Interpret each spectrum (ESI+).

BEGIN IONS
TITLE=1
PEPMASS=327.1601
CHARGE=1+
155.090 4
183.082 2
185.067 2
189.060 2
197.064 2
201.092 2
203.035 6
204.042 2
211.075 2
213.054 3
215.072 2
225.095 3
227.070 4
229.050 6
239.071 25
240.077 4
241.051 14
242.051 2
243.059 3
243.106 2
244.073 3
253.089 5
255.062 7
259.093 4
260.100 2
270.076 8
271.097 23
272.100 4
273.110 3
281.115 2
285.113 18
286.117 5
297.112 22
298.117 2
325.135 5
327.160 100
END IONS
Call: Ion C20H23O4+, likely [M+H]+ of C20H22O4; structure open. Estimated probability 0.96. Eluted at 6.3 min.
Assigned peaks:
- 327.160 = precursor
- 297.112 = C18H17O4+ loss of C2H6
- 285.113 = C17H17O4+ loss of C3H6
- 271.097 = C16H15O4+ loss of C4H8
- 244.073 = C14H12O4+•
- 241.051 = C14H9O4+ loss of C6H14
- 239.071 = C15H11O3+ loss of C5H12O
- 229.050 = C13H9O4+ loss of C7H14
- 227.070 = C14H11O3+
- 211.075 = C14H11O2+
- 203.035 = C11H7O4+
- 201.092 = C13H13O2+
Possible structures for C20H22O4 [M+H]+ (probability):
- Dentatin, C=CC(C)(C)c1c2c(c(OC)c3ccc(=O)oc13)C=CC(C)(C)O2 0.29
- C=CC(C)(C)c1c(OC)c2c(c3ccc(=O)oc13)OC(C)(C)C=C2 0.17
- other 0.54

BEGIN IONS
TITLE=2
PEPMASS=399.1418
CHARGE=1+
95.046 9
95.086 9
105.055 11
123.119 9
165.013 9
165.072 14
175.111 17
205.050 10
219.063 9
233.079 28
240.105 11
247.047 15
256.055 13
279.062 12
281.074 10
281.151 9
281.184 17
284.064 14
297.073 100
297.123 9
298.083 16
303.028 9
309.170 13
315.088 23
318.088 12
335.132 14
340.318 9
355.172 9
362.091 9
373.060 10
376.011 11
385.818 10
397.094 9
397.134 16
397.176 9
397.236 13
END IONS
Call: Ion formula C20H24NaO7+; adduct and structure open. Estimated probability 0.92. Eluted at 6.4 min.
Assigned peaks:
- 298.083 = C15H15NaO5+•
- 297.073 = C15H14NaO5+
- 281.151 = C17H22NaO2+
- 279.062 = C15H12NaO4+
- 233.079 = C11H14NaO4+
- 219.063 = C10H12NaO4+
- 205.050 = C11H9O4+
- 105.055 = C4H9O3+
- 95.086 = C7H11+

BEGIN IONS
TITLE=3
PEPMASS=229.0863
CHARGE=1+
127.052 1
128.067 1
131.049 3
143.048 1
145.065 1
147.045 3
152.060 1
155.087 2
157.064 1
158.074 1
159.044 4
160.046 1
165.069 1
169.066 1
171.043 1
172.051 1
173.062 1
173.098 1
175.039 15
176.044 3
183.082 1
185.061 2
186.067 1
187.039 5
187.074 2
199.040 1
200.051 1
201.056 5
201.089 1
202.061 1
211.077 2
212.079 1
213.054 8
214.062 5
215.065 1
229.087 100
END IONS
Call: Ion C14H13O3+, likely [M+H]+ of C14H12O3; structure open. Estimated probability 0.96. Eluted at 6.5 min.
Assigned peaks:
- 229.087 = precursor
- 213.054 = C13H9O3+ loss of CH4
- 201.056 = C12H9O3+ loss of C2H4
- 199.040 = C12H7O3+ loss of C2H6
- 187.039 = C11H7O3+ loss of C3H6
- 185.061 = C12H9O2+ loss of C2H4O
- 175.039 = C10H7O3+ loss of C4H6
- 171.043 = C11H7O2+ loss of C3H6O
- 159.044 = C10H7O2+ loss of C4H6O
- 155.087 = C12H11+ loss of C2H2O3
- 147.045 = C9H7O2+ loss of C5H6O
- 131.049 = C9H7O+ loss of C5H6O2
Possible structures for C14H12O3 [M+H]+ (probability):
- Seselin, CC1(C)C=Cc2c(ccc3ccc(=O)oc23)O1 0.10
- Xanthyletin, CC1(C)C=Cc2cc3ccc(=O)oc3cc2O1 0.10
- other 0.80

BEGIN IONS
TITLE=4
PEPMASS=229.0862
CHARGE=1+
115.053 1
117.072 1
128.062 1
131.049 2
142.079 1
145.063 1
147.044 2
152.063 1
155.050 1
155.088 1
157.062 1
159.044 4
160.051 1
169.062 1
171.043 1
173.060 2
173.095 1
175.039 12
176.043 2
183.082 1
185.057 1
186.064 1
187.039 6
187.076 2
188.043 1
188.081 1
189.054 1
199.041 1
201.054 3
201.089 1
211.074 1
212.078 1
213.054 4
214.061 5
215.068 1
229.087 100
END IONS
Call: Ion C14H13O3+, likely [M+H]+ of C14H12O3; structure open. Class: Coumarins and derivatives. Estimated probability 0.97. Eluted at 6.5 min.
Assigned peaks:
- 229.087 = precursor
- 213.054 = C13H9O3+ loss of CH4
- 201.054 = C12H9O3+ loss of C2H4
- 189.054 = C11H9O3+ loss of C3H4
- 187.076 = C12H11O2+ loss of C2H2O
- 187.039 = C11H7O3+ loss of C3H6
- 175.039 = C10H7O3+ loss of C4H6
- 173.060 = C11H9O2+ loss of C3H4O
- 159.044 = C10H7O2+ loss of C4H6O
- 147.044 = C9H7O2+ loss of C5H6O
- 131.049 = C9H7O+ loss of C5H6O2
Possible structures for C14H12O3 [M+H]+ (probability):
- Seselin, CC1(C)C=Cc2c(ccc3ccc(=O)oc23)O1 0.10
- Xanthyletin, CC1(C)C=Cc2cc3ccc(=O)oc3cc2O1 0.10
- other 0.80

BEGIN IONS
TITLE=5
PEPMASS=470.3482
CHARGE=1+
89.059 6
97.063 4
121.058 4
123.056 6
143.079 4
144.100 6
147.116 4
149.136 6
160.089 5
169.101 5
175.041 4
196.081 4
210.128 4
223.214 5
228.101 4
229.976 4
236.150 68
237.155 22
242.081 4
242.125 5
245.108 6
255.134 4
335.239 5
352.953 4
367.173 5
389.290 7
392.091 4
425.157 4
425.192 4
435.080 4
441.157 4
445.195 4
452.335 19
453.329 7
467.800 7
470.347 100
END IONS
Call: Ion formula C26H48NO6+; adduct and structure open. Estimated probability 0.96. Eluted at 6.5 min.
Assigned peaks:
- 470.347 = precursor
- 389.290 = C21H41O6+ loss of C5H7N
- 236.150 = C10H22NO5+
- 210.128 = C15H16N+
- 196.081 = C6H14NO6+
- 169.101 = C13H13+

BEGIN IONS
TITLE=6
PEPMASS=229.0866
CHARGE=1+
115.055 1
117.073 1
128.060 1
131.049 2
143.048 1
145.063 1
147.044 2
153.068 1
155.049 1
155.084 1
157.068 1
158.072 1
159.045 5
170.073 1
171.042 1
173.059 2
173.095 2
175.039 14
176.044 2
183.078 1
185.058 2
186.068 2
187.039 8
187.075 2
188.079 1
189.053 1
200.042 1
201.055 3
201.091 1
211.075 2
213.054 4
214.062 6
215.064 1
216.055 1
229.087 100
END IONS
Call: Ion formula C14H13O3+; adduct and structure open. Class: Coumarins and derivatives. Estimated probability 1.00. Eluted at 6.5 min.
Assigned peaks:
- 229.087 = precursor
- 214.062 = C13H10O3+•
- 213.054 = C13H9O3+ loss of CH4
- 201.091 = C13H13O2+ loss of CO
- 201.055 = C12H9O3+ loss of C2H4
- 187.075 = C12H11O2+ loss of C2H2O
- 187.039 = C11H7O3+ loss of C3H6
- 186.068 = C12H10O2+•
- 175.039 = C10H7O3+ loss of C4H6
- 173.059 = C11H9O2+ loss of C3H4O
- 159.045 = C10H7O2+ loss of C4H6O
- 155.049 = C11H7O+ loss of C3H6O2
- 147.044 = C9H7O2+ loss of C5H6O
- 131.049 = C9H7O+ loss of C5H6O2
- 115.055 = C9H7+

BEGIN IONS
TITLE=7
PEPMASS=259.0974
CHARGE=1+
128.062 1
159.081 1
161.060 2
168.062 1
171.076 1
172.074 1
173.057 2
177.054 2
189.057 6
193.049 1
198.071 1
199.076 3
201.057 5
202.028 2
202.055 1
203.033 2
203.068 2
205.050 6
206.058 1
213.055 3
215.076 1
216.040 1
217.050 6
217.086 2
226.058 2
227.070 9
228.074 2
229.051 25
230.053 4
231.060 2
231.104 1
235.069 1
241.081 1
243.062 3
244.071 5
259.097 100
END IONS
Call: Ion C15H15O4+, likely [M+H]+ of C15H14O4; structure open. Class: Coumarins and derivatives. Estimated probability 0.90. Eluted at 6.5 min.
Assigned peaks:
- 259.097 = precursor
- 229.051 = C13H9O4+ loss of C2H6
- 227.070 = C14H11O3+ loss of CH4O
- 217.086 = C13H13O3+ loss of C2H2O
- 217.050 = C12H9O4+ loss of C3H6
- 213.055 = C13H9O3+ loss of C2H6O
- 205.050 = C11H9O4+ loss of C4H6
- 203.033 = C11H7O4+ loss of C4H8
- 199.076 = C13H11O2+ loss of C2H4O2
- 161.060 = C10H9O2+ loss of C5H6O2
- 159.081 = C11H11O+
Possible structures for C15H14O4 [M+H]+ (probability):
- Xanthoxyletin, COc1c2c(cc3oc(=O)ccc13)OC(C)(C)C=C2 0.24
- 5-Methoxyseselin, COc1cc2c(c3oc(=O)ccc13)C=CC(C)(C)O2 0.07
- other 0.69

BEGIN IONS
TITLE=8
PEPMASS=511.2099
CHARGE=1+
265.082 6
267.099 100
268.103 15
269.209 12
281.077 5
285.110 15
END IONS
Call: Ion formula C30H32NaO6+; adduct and structure open. Estimated probability 0.94. Eluted at 6.6 min.
Assigned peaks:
- 285.110 = C15H18NaO4+
- 267.099 = C15H16NaO3+

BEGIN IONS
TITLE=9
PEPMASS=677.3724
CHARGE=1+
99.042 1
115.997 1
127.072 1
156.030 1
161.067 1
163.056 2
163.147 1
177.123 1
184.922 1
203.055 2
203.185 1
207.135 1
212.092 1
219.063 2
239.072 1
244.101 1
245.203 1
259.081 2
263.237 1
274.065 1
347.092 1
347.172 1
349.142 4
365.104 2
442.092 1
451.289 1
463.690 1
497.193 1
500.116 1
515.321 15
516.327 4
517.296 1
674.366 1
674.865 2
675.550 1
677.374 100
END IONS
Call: Ion formula C31H58NaO14+; adduct and structure open. Class: Glycerolipids. Estimated probability 0.90. Eluted at 6.9 min.
Assigned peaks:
- 677.374 = precursor
- 515.321 = C25H48NaO9+
- 451.289 = C22H43O9+
- 347.172 = C16H27O8+
- 263.237 = C18H31O+
- 259.081 = C11H15O7+
- 203.055 = C8H11O6+
- 127.072 = C5H12NaO2+
- 99.042 = C3H8NaO2+

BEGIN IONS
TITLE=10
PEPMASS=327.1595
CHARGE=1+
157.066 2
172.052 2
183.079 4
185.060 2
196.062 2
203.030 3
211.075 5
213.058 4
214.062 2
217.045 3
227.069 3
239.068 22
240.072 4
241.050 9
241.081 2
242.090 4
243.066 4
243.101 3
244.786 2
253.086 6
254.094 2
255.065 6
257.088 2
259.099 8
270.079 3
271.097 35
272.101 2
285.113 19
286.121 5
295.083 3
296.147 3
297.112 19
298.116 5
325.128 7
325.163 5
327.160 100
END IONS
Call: Ion C20H23O4+, likely [M+H]+ of C20H22O4; structure open. Estimated probability 0.96. Eluted at 7.0 min.
Assigned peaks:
- 327.160 = precursor
- 297.112 = C18H17O4+ loss of C2H6
- 286.121 = C17H18O4+•
- 285.113 = C17H17O4+ loss of C3H6
- 271.097 = C16H15O4+ loss of C4H8
- 255.065 = C15H11O4+ loss of C5H12
- 253.086 = C16H13O3+ loss of C4H10O
- 243.066 = C14H11O4+ loss of C6H12
- 241.050 = C14H9O4+ loss of C6H14
- 211.075 = C14H11O2+
- 185.060 = C12H9O2+
- 157.066 = C11H9O+
Possible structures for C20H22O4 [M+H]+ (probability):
- Dentatin, C=CC(C)(C)c1c2c(c(OC)c3ccc(=O)oc13)C=CC(C)(C)O2 0.29
- C=CC(C)(C)c1c(OC)c2c(c3ccc(=O)oc13)OC(C)(C)C=C2 0.17
- other 0.54

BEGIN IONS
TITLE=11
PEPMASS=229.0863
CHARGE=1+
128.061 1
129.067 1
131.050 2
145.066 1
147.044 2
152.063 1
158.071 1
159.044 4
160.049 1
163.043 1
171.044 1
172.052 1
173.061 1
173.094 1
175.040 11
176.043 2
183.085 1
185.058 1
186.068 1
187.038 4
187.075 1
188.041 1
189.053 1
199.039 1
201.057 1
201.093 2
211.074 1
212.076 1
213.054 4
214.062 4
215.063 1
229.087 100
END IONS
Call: Ion formula C14H13O3+; adduct and structure open. Class: Coumarins and derivatives. May be an in-source fragment. Estimated probability 1.00. Eluted at 7.0 min.
Assigned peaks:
- 229.087 = precursor
- 214.062 = C13H10O3+•
- 213.054 = C13H9O3+ loss of CH4
- 199.039 = C12H7O3+ loss of C2H6
- 187.075 = C12H11O2+ loss of C2H2O
- 187.038 = C11H7O3+ loss of C3H6
- 175.040 = C10H7O3+ loss of C4H6
- 171.044 = C11H7O2+ loss of C3H6O
- 159.044 = C10H7O2+ loss of C4H6O
- 147.044 = C9H7O2+ loss of C5H6O
- 131.050 = C9H7O+ loss of C5H6O2

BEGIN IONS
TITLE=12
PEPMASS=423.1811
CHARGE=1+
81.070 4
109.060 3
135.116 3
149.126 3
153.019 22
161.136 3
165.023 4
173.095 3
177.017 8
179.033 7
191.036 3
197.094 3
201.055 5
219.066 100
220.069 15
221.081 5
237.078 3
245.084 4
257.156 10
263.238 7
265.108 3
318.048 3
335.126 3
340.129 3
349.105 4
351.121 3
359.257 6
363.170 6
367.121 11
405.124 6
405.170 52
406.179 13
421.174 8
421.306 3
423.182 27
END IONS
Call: Ion formula C25H27O6+; adduct and structure open. Estimated probability 0.96. Eluted at 7.1 min.
Assigned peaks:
- 423.182 = precursor
- 406.179 = C25H26O5+•
- 405.170 = C25H25O5+ loss of H2O
- 221.081 = C12H13O4+
- 219.066 = C12H11O4+
- 201.055 = C12H9O3+
- 179.033 = C9H7O4+
- 153.019 = C7H5O4+
- 81.070 = C6H9+

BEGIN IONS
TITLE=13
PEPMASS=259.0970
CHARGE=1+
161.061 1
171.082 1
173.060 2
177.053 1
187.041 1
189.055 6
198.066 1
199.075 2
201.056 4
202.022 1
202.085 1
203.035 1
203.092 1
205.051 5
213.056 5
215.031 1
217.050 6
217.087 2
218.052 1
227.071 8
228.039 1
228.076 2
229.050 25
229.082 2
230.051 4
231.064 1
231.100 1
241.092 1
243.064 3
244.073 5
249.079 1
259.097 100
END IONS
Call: Ion C15H15O4+, likely [M+H]+ of C15H14O4; structure open. Class: Coumarins and derivatives. Estimated probability 0.90. Eluted at 7.2 min.
Assigned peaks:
- 259.097 = precursor
- 244.073 = C14H12O4+•
- 229.050 = C13H9O4+ loss of C2H6
- 227.071 = C14H11O3+ loss of CH4O
- 217.050 = C12H9O4+ loss of C3H6
- 203.035 = C11H7O4+ loss of C4H8
- 201.056 = C12H9O3+ loss of C3H6O
- 199.075 = C13H11O2+ loss of C2H4O2
- 189.055 = C11H9O3+ loss of C4H6O
- 173.060 = C11H9O2+ loss of C4H6O2
Possible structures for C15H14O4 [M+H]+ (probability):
- Xanthoxyletin, COc1c2c(cc3oc(=O)ccc13)OC(C)(C)C=C2 0.24
- 5-Methoxyseselin, COc1cc2c(c3oc(=O)ccc13)C=CC(C)(C)O2 0.07
- other 0.69

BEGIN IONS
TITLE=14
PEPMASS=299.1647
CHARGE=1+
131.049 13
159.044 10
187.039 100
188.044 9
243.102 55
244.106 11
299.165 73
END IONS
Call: Ion C19H23O3+, likely [M+H]+ of C19H22O3; structure open. Estimated probability 0.95. Eluted at 7.2 min.
Assigned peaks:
- 299.165 = precursor
- 243.102 = C15H15O3+ loss of C4H8
- 187.039 = C11H7O3+
- 159.044 = C10H7O2+
- 131.049 = C9H7O+
Possible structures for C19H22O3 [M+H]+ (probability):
- 7-hydroxy-6,8-bis(3-methylbut-2-enyl)chromen-2-one, CC(C)=CCc1cc2ccc(=O)oc2c(CC=C(C)C)c1O 0.15
- other 0.85

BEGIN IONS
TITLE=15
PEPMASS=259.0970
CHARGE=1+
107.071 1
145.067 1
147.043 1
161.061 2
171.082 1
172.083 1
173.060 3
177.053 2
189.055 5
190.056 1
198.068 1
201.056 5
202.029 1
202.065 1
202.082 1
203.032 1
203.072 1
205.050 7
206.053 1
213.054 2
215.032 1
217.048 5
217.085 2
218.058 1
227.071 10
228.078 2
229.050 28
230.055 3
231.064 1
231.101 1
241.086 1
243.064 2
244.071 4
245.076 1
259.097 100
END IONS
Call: Ion C15H15O4+, likely [M+H]+ of C15H14O4; structure open. Class: Coumarins and derivatives. Estimated probability 0.90. Eluted at 7.2 min.
Assigned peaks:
- 259.097 = precursor
- 241.086 = C15H13O3+ loss of H2O
- 229.050 = C13H9O4+ loss of C2H6
- 227.071 = C14H11O3+ loss of CH4O
- 205.050 = C11H9O4+ loss of C4H6
- 201.056 = C12H9O3+ loss of C3H6O
- 189.055 = C11H9O3+ loss of C4H6O
- 173.060 = C11H9O2+ loss of C4H6O2
- 161.061 = C10H9O2+ loss of C5H6O2
Possible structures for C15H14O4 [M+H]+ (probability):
- Xanthoxyletin, COc1c2c(cc3oc(=O)ccc13)OC(C)(C)C=C2 0.24
- 5-Methoxyseselin, COc1cc2c(c3oc(=O)ccc13)C=CC(C)(C)O2 0.07
- other 0.69

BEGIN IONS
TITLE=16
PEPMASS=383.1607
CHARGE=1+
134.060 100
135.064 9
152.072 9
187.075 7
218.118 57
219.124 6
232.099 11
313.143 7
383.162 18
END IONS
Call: Ion C21H23N2O5+, likely [M+H]+ of C21H22N2O5; structure open. Estimated probability 0.94. Eluted at 7.2 min.
Assigned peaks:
- 383.162 = precursor
- 232.099 = C16H12N2+•
- 218.118 = C13H16NO2+
- 187.075 = C12H11O2+
- 152.072 = C8H10NO2+
- 134.060 = C8H8NO+

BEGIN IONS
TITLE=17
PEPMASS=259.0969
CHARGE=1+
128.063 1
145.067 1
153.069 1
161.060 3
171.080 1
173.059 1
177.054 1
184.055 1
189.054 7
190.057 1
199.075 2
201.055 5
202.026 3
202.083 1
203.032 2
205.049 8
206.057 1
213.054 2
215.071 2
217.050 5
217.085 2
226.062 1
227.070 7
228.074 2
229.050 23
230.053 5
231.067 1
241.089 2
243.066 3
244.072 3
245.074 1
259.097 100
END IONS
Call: Ion formula C15H15O4+; adduct and structure open. Class: Coumarins and derivatives. Estimated probability 1.00. Eluted at 7.2 min.
Assigned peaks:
- 259.097 = precursor
- 243.066 = C14H11O4+ loss of CH4
- 229.050 = C13H9O4+ loss of C2H6
- 227.070 = C14H11O3+ loss of CH4O
- 217.050 = C12H9O4+ loss of C3H6
- 215.071 = C13H11O3+ loss of C2H4O
- 213.054 = C13H9O3+ loss of C2H6O
- 205.049 = C11H9O4+ loss of C4H6
- 202.026 = C11H6O4+•
- 201.055 = C12H9O3+ loss of C3H6O
- 199.075 = C13H11O2+ loss of C2H4O2
- 177.054 = C10H9O3+ loss of C5H6O
- 173.059 = C11H9O2+ loss of C4H6O2
- 171.080 = C12H11O+ loss of C3H4O3
- 161.060 = C10H9O2+ loss of C5H6O2
- 153.069 = C12H9+

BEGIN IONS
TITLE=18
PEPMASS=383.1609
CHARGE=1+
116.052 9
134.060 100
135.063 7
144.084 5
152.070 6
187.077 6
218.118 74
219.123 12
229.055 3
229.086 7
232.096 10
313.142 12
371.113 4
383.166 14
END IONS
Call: Ion C21H23N2O5+, likely [M+H]+ of C21H22N2O5; structure open. Estimated probability 0.91. Eluted at 7.2 min.
Assigned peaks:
- 232.096 = C13H14NO3+
- 229.086 = C14H13O3+
- 218.118 = C13H16NO2+
- 152.070 = C8H10NO2+
- 134.060 = C8H8NO+

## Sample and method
Source: Citrus sinensis
Acquired on: maXis 4G
Preparation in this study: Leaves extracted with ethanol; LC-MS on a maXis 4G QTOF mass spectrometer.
Sample: material: leaf; method: maXis 4G LC-MS; extract: ethanol
Title: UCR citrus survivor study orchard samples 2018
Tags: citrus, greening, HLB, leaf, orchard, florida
